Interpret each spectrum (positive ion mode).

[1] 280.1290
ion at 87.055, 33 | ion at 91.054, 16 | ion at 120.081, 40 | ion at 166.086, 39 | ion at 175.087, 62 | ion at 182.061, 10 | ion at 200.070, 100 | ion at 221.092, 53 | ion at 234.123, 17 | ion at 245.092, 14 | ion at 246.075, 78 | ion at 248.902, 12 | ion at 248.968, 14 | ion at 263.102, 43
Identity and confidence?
[M+H]+, C13H17N3O4, C(N)(=O)CC(N)C(=O)NC(Cc1ccccc1)C(=O)O, asparaginyl-phenylalanine [level 2] Isomers are not excluded. Retention 4.3 min.
Peak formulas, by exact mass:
- 263.102: C13H15N2O4+ loss of NH3
- 245.092: C13H13N2O3+ loss of H2O + NH3
- 234.123: C12H16N3O2+ loss of CH2O2
- 221.092: C11H13N2O3+ (piece *C(N)C(=O)NC(Cc1ccccc1)C(=O)O)
- 200.070: C12H10NO2+ loss of CH8N2O2
- 175.087: C10H11N2O+ loss of C3H7NO3
- 166.086: C9H12NO2+ (piece *NC(Cc1ccccc1)C(=O)O)
- 120.081: C8H10N+ phenylalanine immonium
- 91.054: C7H7+ benzyl/tropylium
- 87.055: C3H7N2O+ loss of C10H11NO3

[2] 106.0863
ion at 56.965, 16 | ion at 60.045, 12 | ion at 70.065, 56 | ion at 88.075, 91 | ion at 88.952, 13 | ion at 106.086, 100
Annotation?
Ion formula C4H12NO2+; adduct and structure open. Class: Organonitrogen compounds. Possibly formed in the source. Retention 4.4 min.
Peak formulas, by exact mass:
- 106.086: C4H12NO2+ precursor
- 88.075: C4H10NO+ loss of H2O
- 70.065: C4H8N+ loss of 2 H2O
- 60.045: C2H6NO+ loss of C2H6O

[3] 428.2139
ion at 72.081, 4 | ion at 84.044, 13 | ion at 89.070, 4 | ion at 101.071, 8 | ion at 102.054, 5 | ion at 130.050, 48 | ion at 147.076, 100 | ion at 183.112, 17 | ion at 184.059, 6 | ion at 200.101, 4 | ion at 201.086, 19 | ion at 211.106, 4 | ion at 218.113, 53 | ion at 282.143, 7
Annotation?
C18H30N5O7+; most likely C18H29N5O7 as [M+H]+. No structure assigned. Class: Polypeptides. Retention 4.4 min.
Peak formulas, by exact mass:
- 218.113: C8H16N3O4+
- 201.086: C8H13N2O4+
- 183.112: C9H15N2O2+
- 147.076: C5H11N2O3+
- 130.050: C5H8NO3+
- 102.054: C4H8NO2+
- 101.071: C4H9N2O+
- 89.070: C3H9N2O+
- 84.044: C4H6NO+
- 72.081: C4H10N+
Chance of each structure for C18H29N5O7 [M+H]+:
- CC(NC(=O)C(NC(=O)C1CCC(=O)N1)C(C)C)C(=O)NC(CCC(N)=O)C(=O)O (in silico), p=14%
- something else, p=86%

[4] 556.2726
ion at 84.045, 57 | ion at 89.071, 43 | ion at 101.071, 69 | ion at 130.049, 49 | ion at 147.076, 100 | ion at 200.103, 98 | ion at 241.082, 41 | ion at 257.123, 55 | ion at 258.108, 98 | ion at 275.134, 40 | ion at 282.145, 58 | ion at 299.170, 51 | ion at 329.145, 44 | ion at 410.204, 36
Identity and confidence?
C23H38N7O9+; most likely C23H37N7O9 as [M+H]+. No structure assigned. Class: Polypeptides. Retention 4.4 min.
Peak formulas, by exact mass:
- 410.204: C18H28N5O6+ loss of C5H10N2O3
- 329.145: C13H21N4O6+
- 299.170: C12H27O8+
- 282.145: C13H20N3O4+
- 275.134: C10H19N4O5+
- 258.108: C10H16N3O5+
- 241.082: C10H13N2O5+
- 200.103: C8H14N3O3+
- 147.076: C5H11N2O3+
- 130.049: C5H8NO3+
- 101.071: C4H9N2O+
- 89.071: C3H9N2O+
- 84.045: C4H6NO+
Chance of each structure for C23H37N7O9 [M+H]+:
- CC(NC(=O)C(NC(=O)C1CCC(=O)N1)C(C)C)C(=O)NC(CCC(N)=O)C(=O)NC(CCC(N)=O)C(=O)O (in silico), p=18%
- something else, p=82%

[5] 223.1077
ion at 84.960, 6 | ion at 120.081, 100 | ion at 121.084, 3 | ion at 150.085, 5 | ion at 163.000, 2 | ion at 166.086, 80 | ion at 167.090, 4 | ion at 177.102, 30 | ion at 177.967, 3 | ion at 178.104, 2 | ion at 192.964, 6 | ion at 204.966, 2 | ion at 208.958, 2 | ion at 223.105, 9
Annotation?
[M+H]+, C11H14N2O3, NCC(=O)NC(Cc1ccccc1)C(=O)O, Glycyl-L-phenylalanine [level 2]. Retention 4.5 min.
Peak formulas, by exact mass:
- 177.102: C10H13N2O+ loss of CH2O2
- 166.086: C9H12NO2+ (piece *NC(Cc1ccccc1)C(=O)O)
- 120.081: C8H10N+ phenylalanine immonium

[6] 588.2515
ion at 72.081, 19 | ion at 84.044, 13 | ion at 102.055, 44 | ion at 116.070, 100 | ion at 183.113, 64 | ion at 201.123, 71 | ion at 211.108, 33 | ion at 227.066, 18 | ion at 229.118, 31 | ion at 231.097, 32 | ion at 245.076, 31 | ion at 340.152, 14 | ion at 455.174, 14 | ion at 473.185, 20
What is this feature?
C24H38N5O12+; most likely C24H37N5O12 as [M+H]+. No structure assigned. Class: Polypeptides. Retention 4.5 min.
Peak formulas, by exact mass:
- 455.174: C16H29N3O12+•
- 340.152: C17H24O7+•
- 245.076: C9H13N2O6+
- 231.097: C9H15N2O5+
- 229.118: C10H17N2O4+
- 227.066: C9H11N2O5+
- 211.108: C10H15N2O3+
- 201.123: C9H17N2O3+
- 183.113: C9H15N2O2+
- 116.070: C5H10NO2+
- 102.055: C4H8NO2+
- 84.044: C4H6NO+
- 72.081: C4H10N+
Chance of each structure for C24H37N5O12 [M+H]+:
- CC(C)C(NC(=O)C(N)CCC(=O)O)C(=O)NC(CCC(=O)O)C(=O)NC(CC(=O)O)C(=O)N1CCCC1C(=O)O (in silico), p=21%
- something else, p=79%

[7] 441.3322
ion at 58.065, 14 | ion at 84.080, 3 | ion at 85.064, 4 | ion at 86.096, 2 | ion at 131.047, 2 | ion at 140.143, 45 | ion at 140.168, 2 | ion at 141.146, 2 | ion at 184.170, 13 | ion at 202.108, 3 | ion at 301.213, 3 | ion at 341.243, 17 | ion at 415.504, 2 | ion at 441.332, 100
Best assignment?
C24H45N2O5+; most likely C24H44N2O5 as [M+H]+. No structure assigned. Retention 4.5 min.
Peak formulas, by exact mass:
- 441.332: C24H45N2O5+ precursor
- 341.243: C18H33N2O4+ loss of C6H12O
- 202.108: C9H16NO4+
- 184.170: C11H22NO+
- 140.143: C9H18N+
- 85.064: C5H9O+
- 84.080: C5H10N+
- 58.065: C3H8N+

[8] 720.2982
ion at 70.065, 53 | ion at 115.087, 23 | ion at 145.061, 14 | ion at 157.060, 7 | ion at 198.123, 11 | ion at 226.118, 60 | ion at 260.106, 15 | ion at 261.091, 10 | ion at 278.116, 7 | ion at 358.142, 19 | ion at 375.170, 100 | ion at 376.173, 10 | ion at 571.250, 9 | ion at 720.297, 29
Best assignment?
C27H46N9O12S+; most likely C27H45N9O12S as [M+H]+. No structure assigned. Retention 4.5 min.
Peak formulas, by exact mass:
- 720.297: C27H46N9O12S+ precursor
- 198.123: C9H16N3O2+
- 157.060: C6H9N2O3+
- 145.061: C5H9N2O3+
- 115.087: C5H11N2O+
- 70.065: C4H8N+

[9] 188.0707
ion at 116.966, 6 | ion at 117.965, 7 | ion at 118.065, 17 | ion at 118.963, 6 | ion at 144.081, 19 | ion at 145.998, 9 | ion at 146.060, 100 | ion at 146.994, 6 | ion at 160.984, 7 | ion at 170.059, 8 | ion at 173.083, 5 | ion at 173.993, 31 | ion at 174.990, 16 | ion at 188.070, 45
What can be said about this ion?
Ion formula C11H10NO2+; adduct and structure open. Retention 4.5 min.
Peak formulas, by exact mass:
- 188.070: C11H10NO2+ precursor
- 170.059: C11H8NO+ loss of H2O
- 146.060: C9H8NO+ loss of C2H2O
- 144.081: C10H10N+ loss of CO2
- 118.065: C8H8N+ loss of C3H2O2

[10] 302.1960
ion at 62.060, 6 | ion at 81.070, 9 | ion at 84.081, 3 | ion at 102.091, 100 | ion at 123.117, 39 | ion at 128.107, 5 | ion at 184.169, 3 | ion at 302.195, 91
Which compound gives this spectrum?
Ion formula C15H28NO5+; adduct and structure open. Retention 4.6 min.
Peak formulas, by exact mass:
- 302.195: C15H28NO5+ precursor
- 128.107: C7H14NO+ loss of C8H14O4
- 123.117: C9H15+ loss of C6H13NO5
- 102.091: C5H12NO+
- 81.070: C6H9+
- 62.060: C2H8NO+

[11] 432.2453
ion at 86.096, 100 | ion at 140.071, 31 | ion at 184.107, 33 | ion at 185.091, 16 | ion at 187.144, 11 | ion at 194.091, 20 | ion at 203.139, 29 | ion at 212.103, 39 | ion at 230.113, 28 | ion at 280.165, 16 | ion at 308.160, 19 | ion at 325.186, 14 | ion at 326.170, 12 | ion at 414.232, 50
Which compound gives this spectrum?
C18H34N5O7+; most likely C18H33N5O7 as [M+H]+. No structure assigned. Retention 4.6 min.
Peak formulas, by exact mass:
- 326.170: C15H24N3O5+ loss of C3H10N2O2
- 325.186: C15H25N4O4+ loss of C3H9NO3
- 308.160: C15H22N3O4+ loss of C3H12N2O3
- 280.165: C14H22N3O3+ loss of C4H12N2O4
- 230.113: C9H16N3O4+
- 212.103: C9H14N3O3+
- 203.139: C9H19N2O3+
- 194.091: C9H12N3O2+
- 187.144: C9H19N2O2+
- 185.091: C8H13N2O3+
- 184.107: C8H14N3O2+
- 140.071: C7H10NO2+
- 86.096: C5H12N+
Chance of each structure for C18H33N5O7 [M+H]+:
- CC(C)CC(NC(=O)C(NC(=O)C(N)CCC(N)=O)C(C)O)C(=O)NC(C)C(=O)O (in silico), p=13%
- something else, p=87%

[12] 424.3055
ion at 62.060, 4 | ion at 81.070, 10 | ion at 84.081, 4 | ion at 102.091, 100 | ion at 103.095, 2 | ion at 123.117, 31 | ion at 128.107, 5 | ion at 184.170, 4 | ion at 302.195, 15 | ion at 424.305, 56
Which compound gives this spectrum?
Ion formula C24H42NO5+; adduct and structure open. Retention 4.6 min.
Peak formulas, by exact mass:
- 424.305: C24H42NO5+ precursor
- 184.170: C11H22NO+
- 128.107: C7H14NO+
- 123.117: C9H15+
- 102.091: C5H12NO+
- 81.070: C6H9+
- 62.060: C2H8NO+

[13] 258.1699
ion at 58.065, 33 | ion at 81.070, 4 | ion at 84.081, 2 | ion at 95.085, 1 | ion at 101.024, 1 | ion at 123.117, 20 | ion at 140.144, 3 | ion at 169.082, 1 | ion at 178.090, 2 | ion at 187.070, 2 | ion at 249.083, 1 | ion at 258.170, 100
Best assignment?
C13H24NO4+; most likely C13H23NO4 as [M+H]+. No structure assigned. Retention 4.6 min.
Peak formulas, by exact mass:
- 258.170: C13H24NO4+ precursor
- 140.144: C9H18N+ loss of C4H6O4
- 123.117: C9H15+ loss of C4H9NO4
- 84.081: C5H10N+ loss of C8H14O4
- 81.070: C6H9+ loss of C7H15NO4
- 58.065: C3H8N+
Chance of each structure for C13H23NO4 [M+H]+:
- 4-oxo-4-(2,2,6,6-tetramethylpiperidin-4-yl)oxybutanoic acid, CC1(C)CC(OC(=O)CCC(=O)O)CC(C)(C)N1, p=39%
- COC(=O)CC(=O)OC1CC(C)(C)NC(C)(C)C1, p=7%
- something else, p=54%

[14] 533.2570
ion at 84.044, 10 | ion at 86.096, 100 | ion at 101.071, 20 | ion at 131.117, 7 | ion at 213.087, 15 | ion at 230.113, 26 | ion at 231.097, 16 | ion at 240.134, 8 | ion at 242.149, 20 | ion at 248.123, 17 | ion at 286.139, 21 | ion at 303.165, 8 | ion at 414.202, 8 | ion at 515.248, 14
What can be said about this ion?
C21H37N6O10+; most likely C21H36N6O10 as [M+H]+. No structure assigned. Class: Carboxylic acids and derivatives. Retention 4.6 min.
Peak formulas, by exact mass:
- 303.165: C12H23N4O5+
- 286.139: C12H20N3O5+
- 248.123: C9H18N3O5+
- 242.149: C11H20N3O3+
- 240.134: C11H18N3O3+
- 231.097: C9H15N2O5+
- 230.113: C9H16N3O4+
- 213.087: C9H13N2O4+
- 131.117: C6H15N2O+
- 101.071: C4H9N2O+
- 86.096: C5H12N+
- 84.044: C4H6NO+
Chance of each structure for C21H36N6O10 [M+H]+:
- CC(C)CC(NC(=O)C(CC(=O)O)NC(=O)CN)C(=O)NC(CCC(N)=O)C(=O)NC(C(=O)O)C(C)O (in silico), p=11%
- something else, p=89%

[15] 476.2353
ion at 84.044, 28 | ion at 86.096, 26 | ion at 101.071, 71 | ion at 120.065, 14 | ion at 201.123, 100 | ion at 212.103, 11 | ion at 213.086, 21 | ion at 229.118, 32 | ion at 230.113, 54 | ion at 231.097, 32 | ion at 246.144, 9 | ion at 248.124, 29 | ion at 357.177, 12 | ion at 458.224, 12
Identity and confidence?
C19H34N5O9+; most likely C19H33N5O9 as [M+H]+. No structure assigned. Class: Polypeptides. Retention 4.6 min.
Peak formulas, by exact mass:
- 458.224: C19H32N5O8+ loss of H2O
- 357.177: C15H25N4O6+ loss of C4H9NO3
- 248.124: C9H18N3O5+
- 246.144: C10H20N3O4+
- 231.097: C9H15N2O5+
- 230.113: C9H16N3O4+
- 229.118: C10H17N2O4+
- 213.086: C9H13N2O4+
- 212.103: C9H14N3O3+
- 201.123: C9H17N2O3+
- 120.065: C4H10NO3+
- 101.071: C4H9N2O+
- 86.096: C5H12N+
- 84.044: C4H6NO+

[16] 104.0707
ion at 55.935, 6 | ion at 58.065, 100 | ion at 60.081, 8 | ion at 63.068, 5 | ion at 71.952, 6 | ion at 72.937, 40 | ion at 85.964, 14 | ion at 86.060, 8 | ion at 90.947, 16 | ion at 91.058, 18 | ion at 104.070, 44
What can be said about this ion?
C4H10NO2+; most likely C4H9NO2 as [M+H]+. No structure assigned. Retention 4.6 min.
Peak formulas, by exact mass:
- 104.070: C4H10NO2+ precursor
- 86.060: C4H8NO+ loss of H2O
- 60.081: C3H10N+ loss of CO2
- 58.065: C3H8N+ loss of CH2O2
Chance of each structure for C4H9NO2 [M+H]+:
- 2-aminobutyric acid, CCC(N)C(=O)O, p=49%
- Dimethylglycine, CN(C)CC(=O)O, p=5%
- something else, p=46%

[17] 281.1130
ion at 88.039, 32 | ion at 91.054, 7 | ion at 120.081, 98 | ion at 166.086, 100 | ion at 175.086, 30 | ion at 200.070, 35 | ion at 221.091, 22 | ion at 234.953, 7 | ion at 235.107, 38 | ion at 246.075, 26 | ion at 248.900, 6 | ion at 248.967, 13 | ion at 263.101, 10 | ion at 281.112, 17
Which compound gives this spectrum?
C13H16N2O5, seen as [M+H]+. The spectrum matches Asp-Phe, NC(CC(=O)O)C(=O)NC(Cc1ccccc1)C(=O)O (MSI level 2). Retention 4.7 min.
Peak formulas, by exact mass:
- 281.112: C13H17N2O5+ precursor
- 246.075: C13H12NO4+ loss of H2O + NH3
- 235.107: C12H15N2O3+ loss of CH2O2
- 221.091: C11H13N2O3+ (piece *C(N)C(=O)NC(Cc1ccccc1)C(=O)O)
- 200.070: C12H10NO2+ loss of CH7NO3
- 175.086: C10H11N2O+ loss of C3H6O4
- 166.086: C9H12NO2+ (piece *NC(Cc1ccccc1)C(=O)O)
- 120.081: C8H10N+ phenylalanine immonium
- 91.054: C7H7+ benzyl/tropylium
- 88.039: C3H6NO2+ loss of C10H11NO3

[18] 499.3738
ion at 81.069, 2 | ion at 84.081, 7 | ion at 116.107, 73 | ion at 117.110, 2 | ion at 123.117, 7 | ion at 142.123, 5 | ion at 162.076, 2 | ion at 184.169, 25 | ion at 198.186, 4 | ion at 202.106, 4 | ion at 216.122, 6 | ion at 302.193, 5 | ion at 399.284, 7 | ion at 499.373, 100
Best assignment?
C27H51N2O6+; most likely C27H50N2O6 as [M+H]+. No structure assigned. Retention 4.7 min.
Peak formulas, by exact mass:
- 499.373: C27H51N2O6+ precursor
- 399.284: C21H39N2O5+ loss of C6H12O
- 216.122: C10H18NO4+
- 202.106: C9H16NO4+
- 184.169: C11H22NO+
- 142.123: C8H16NO+
- 123.117: C9H15+
- 116.107: C6H14NO+
- 84.081: C5H10N+

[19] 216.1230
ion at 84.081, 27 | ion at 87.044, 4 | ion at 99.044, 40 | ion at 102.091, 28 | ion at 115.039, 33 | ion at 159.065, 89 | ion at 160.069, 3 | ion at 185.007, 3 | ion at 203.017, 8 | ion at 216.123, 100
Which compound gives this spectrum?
Ion formula C10H18NO4+; adduct and structure open. Retention 4.8 min.
Peak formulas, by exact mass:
- 216.123: C10H18NO4+ precursor
- 159.065: C7H11O4+ loss of C3H7N
- 115.039: C5H7O3+ loss of C5H11NO
- 102.091: C5H12NO+ loss of C5H6O3
- 99.044: C5H7O2+ loss of C5H11NO2
- 87.044: C4H7O2+ loss of C6H11NO2
- 84.081: C5H10N+ loss of C5H8O4

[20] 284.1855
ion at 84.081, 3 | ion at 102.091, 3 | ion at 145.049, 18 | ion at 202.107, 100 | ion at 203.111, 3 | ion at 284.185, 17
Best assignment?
Ion formula probably C15H26NO4+. Retention 4.8 min.
Peak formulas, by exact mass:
- 284.185: C15H26NO4+ precursor
- 202.107: C9H16NO4+ loss of C6H10
- 145.049: C6H9O4+ loss of C9H17N

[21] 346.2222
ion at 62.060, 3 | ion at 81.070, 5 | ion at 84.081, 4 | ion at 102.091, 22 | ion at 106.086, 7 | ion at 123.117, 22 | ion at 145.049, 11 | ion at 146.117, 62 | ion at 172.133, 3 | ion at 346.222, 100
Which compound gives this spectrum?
Ion formula C17H32NO6+; adduct and structure open. Retention 4.9 min.
Peak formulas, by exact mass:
- 346.222: C17H32NO6+ precursor
- 172.133: C9H18NO2+ loss of C8H14O4
- 146.117: C7H16NO2+
- 145.049: C6H9O4+
- 123.117: C9H15+
- 106.086: C4H12NO2+
- 102.091: C5H12NO+
- 84.081: C5H10N+
- 81.070: C6H9+
- 62.060: C2H8NO+

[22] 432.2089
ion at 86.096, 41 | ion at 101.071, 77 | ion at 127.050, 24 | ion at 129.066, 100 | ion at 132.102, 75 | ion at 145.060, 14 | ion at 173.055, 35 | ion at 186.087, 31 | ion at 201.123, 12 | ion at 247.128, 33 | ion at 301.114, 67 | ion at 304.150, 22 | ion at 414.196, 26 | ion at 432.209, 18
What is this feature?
C17H30N5O8+; most likely C17H29N5O8 as [M+H]+. No structure assigned. Retention 4.9 min.
Peak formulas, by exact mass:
- 432.209: C17H30N5O8+ precursor
- 304.150: C12H22N3O6+ loss of C5H8N2O2
- 301.114: C11H17N4O6+ loss of C6H13NO2
- 247.128: C10H19N2O5+ loss of C7H11N3O3
- 201.123: C9H17N2O3+
- 186.087: C7H12N3O3+
- 173.055: C6H9N2O4+
- 145.060: C5H9N2O3+
- 132.102: C6H14NO2+
- 129.066: C5H9N2O2+
- 127.050: C5H7N2O2+
- 101.071: C4H9N2O+
- 86.096: C5H12N+

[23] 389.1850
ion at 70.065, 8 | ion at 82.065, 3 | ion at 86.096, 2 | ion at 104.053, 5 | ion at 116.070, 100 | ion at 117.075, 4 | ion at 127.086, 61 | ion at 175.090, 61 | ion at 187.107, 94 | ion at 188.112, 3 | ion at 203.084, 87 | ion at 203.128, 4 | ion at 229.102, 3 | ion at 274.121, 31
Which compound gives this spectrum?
C16H29N4O5S+; most likely C16H28N4O5S as [M+H]+. No structure assigned. Class: Polypeptides. Retention 5.0 min.
Peak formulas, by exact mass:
- 274.121: C11H20N3O3S+ loss of C5H9NO2
- 187.107: C8H15N2O3+
- 175.090: C7H15N2OS+
- 127.086: C6H11N2O+
- 116.070: C5H10NO2+
- 104.053: C4H10NS+
- 70.065: C4H8N+
Chance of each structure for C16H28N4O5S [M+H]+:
- CSCCC(NC(=O)C(C)N)C(=O)NC(C)C(=O)N1CCCC1C(=O)O (in silico), p=22%
- something else, p=78%

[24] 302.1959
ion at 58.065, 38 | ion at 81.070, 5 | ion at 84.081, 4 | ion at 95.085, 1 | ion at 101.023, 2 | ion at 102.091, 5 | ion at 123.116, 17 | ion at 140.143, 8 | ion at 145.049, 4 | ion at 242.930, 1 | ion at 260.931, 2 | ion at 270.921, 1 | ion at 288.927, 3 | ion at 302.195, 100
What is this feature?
C15H28NO5+; most likely C15H27NO5 as [M+H]+. No structure assigned. Class: Fatty Acyls. Retention 5.0 min.
Peak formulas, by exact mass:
- 302.195: C15H28NO5+ precursor
- 145.049: C6H9O4+ loss of C9H19NO
- 140.143: C9H18N+ loss of C6H10O5
- 123.116: C9H15+ loss of C6H13NO5
- 102.091: C5H12NO+
- 101.023: C4H5O3+
- 84.081: C5H10N+
- 81.070: C6H9+
- 58.065: C3H8N+
Chance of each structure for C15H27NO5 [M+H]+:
- CC1(C)CC(OC(=O)CCC(=O)OCCO)CC(C)(C)N1, p=45%
- CC1(C)CC(OCCOC(=O)CCC(=O)O)CC(C)(C)N1 (in silico), p=3%
- something else, p=52%

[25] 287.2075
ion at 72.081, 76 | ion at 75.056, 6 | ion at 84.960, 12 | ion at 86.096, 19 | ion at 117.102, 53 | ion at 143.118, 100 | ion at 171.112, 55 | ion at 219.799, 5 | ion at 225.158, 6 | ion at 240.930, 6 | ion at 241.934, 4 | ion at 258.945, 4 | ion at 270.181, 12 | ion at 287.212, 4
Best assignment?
C13H27N4O3+; most likely C13H26N4O3 as [M+H]+. No structure assigned. Class: Carboxylic acids and derivatives. Retention 5.0 min.
Peak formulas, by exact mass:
- 270.181: C13H24N3O3+ loss of NH3
- 171.112: C8H15N2O2+ loss of C5H12N2O
- 143.118: C7H15N2O+ loss of C6H12N2O2
- 117.102: C5H13N2O+ loss of C8H14N2O2
- 86.096: C5H12N+
- 75.056: C2H7N2O+
- 72.081: C4H10N+
Chance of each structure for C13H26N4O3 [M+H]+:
- CC(C)CC(NC(=O)CN)C(=O)NC(C(N)=O)C(C)C (in silico), p=5%
- CCC(C)C(NC(=O)CN)C(=O)NC(C(N)=O)C(C)C (in silico), p=5%
- something else, p=90%

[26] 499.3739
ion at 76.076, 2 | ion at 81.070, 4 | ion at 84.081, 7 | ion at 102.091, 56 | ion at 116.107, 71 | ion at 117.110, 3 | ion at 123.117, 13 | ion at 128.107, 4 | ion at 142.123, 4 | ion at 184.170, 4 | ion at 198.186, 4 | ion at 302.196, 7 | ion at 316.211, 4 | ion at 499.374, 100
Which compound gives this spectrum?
C27H51N2O6+; most likely C27H50N2O6 as [M+H]+. No structure assigned. Retention 5.1 min.
Peak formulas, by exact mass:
- 499.374: C27H51N2O6+ precursor
- 316.211: C16H30NO5+ loss of C11H21NO
- 302.196: C15H28NO5+ loss of C12H23NO
- 184.170: C11H22NO+
- 142.123: C8H16NO+
- 128.107: C7H14NO+
- 123.117: C9H15+
- 116.107: C6H14NO+
- 102.091: C5H12NO+
- 84.081: C5H10N+
- 81.070: C6H9+

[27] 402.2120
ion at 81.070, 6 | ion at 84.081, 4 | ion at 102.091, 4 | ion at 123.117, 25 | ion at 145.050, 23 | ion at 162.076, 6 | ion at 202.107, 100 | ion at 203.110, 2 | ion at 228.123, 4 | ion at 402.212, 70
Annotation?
Ion formula C19H32NO8+; adduct and structure open. Class: Carboxylic acids and derivatives. Retention 5.1 min.
Peak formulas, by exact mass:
- 402.212: C19H32NO8+ precursor
- 228.123: C11H18NO4+ loss of C8H14O4
- 202.107: C9H16NO4+
- 162.076: C6H12NO4+
- 145.050: C6H9O4+
- 123.117: C9H15+
- 84.081: C5H10N+
- 81.070: C6H9+

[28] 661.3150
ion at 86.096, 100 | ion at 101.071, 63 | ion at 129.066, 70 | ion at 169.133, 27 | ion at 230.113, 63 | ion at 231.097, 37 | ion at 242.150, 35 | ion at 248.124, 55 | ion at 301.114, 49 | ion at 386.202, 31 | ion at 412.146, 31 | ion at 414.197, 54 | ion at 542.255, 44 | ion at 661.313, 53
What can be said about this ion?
C26H45N8O12+; most likely C26H44N8O12 as [M+H]+. No structure assigned. Retention 5.1 min.
Peak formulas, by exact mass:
- 661.313: C26H45N8O12+ precursor
- 542.255: C22H36N7O9+ loss of C4H9NO3
- 412.146: C16H22N5O8+
- 301.114: C11H17N4O6+
- 248.124: C9H18N3O5+
- 242.150: C11H20N3O3+
- 231.097: C9H15N2O5+
- 230.113: C9H16N3O4+
- 169.133: C9H17N2O+
- 129.066: C5H9N2O2+
- 101.071: C4H9N2O+
- 86.096: C5H12N+

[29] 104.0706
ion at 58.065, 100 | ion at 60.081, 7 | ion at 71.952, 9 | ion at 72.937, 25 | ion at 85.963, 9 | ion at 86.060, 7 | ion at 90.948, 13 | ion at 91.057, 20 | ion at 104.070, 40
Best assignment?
C4H10NO2+; most likely C4H9NO2 as [M+H]+. No structure assigned. Class: Carboxylic acids and derivatives. Retention 5.1 min.
Peak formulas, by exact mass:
- 104.070: C4H10NO2+ precursor
- 86.060: C4H8NO+ loss of H2O
- 60.081: C3H10N+ loss of CO2
- 58.065: C3H8N+ loss of CH2O2
Chance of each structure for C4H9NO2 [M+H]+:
- 2-aminobutyric acid, CCC(N)C(=O)O, p=34%
- Dimethylglycine, CN(C)CC(=O)O, p=6%
- 2-hydroxy-N,N-dimethylacetamide, CN(C)C(=O)CO, p=4%
- something else, p=56%

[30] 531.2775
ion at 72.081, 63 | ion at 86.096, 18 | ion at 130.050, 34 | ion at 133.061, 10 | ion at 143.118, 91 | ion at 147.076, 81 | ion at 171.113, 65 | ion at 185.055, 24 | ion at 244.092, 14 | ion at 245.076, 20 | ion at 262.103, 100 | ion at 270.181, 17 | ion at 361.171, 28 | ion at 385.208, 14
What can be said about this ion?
C22H39N6O9+; most likely C22H38N6O9 as [M+H]+. No structure assigned. Retention 5.2 min.
Peak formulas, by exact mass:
- 385.208: C17H29N4O6+ loss of C5H10N2O3
- 361.171: C14H25N4O7+ loss of C8H14N2O2
- 270.181: C13H24N3O3+
- 262.103: C9H16N3O6+
- 245.076: C9H13N2O6+
- 244.092: C9H14N3O5+
- 185.055: C7H9N2O4+
- 171.113: C8H15N2O2+
- 147.076: C5H11N2O3+
- 143.118: C7H15N2O+
- 133.061: C4H9N2O3+
- 130.050: C5H8NO3+
- 86.096: C5H12N+
- 72.081: C4H10N+

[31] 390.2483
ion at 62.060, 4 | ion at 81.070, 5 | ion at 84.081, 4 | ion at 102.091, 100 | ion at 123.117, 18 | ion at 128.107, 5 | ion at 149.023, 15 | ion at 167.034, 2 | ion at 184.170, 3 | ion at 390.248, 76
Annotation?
Ion formula probably C19H36NO7+. Retention 5.3 min.
Peak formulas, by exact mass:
- 390.248: C19H36NO7+ precursor
- 149.023: C8H5O3+
- 128.107: C7H14NO+
- 123.117: C9H15+
- 102.091: C5H12NO+
- 81.070: C6H9+

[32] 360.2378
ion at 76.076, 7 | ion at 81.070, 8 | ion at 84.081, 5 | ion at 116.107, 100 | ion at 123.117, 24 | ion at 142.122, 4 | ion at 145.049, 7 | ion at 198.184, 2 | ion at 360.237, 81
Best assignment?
Ion formula C18H34NO6+; adduct and structure open. Retention 5.3 min.
Peak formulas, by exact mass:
- 360.237: C18H34NO6+ precursor
- 145.049: C6H9O4+
- 142.122: C8H16NO+
- 123.117: C9H15+
- 116.107: C6H14NO+
- 84.081: C5H10N+
- 81.070: C6H9+
- 76.076: C3H10NO+

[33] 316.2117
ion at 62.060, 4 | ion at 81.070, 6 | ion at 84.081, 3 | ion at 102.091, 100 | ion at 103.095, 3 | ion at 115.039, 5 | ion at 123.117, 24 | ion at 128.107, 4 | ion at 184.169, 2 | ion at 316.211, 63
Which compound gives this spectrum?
C16H30NO5+; most likely C16H29NO5 as [M+H]+. No structure assigned. Class: Fatty Acyls. Retention 5.3 min.
Peak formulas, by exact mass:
- 316.211: C16H30NO5+ precursor
- 128.107: C7H14NO+ loss of C9H16O4
- 123.117: C9H15+ loss of C7H15NO5
- 115.039: C5H7O3+
- 102.091: C5H12NO+
- 81.070: C6H9+
Chance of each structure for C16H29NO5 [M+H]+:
- COC(=O)CCC(=O)OCCN1C(C)(C)CC(O)CC1(C)C, p=11%
- CC1(C)CC(OC(=O)CCCC(=O)O)CC(C)(C)N1CCO (in silico), p=3%
- COC(=O)CCC(=O)OC1CC(C)(C)N(CCO)C(C)(C)C1 (in silico), p=3%
- something else, p=83%

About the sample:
Organism or sample type: Mus musculus
MS platform: Q Exactive HF
Material: pancreatic islets
Title: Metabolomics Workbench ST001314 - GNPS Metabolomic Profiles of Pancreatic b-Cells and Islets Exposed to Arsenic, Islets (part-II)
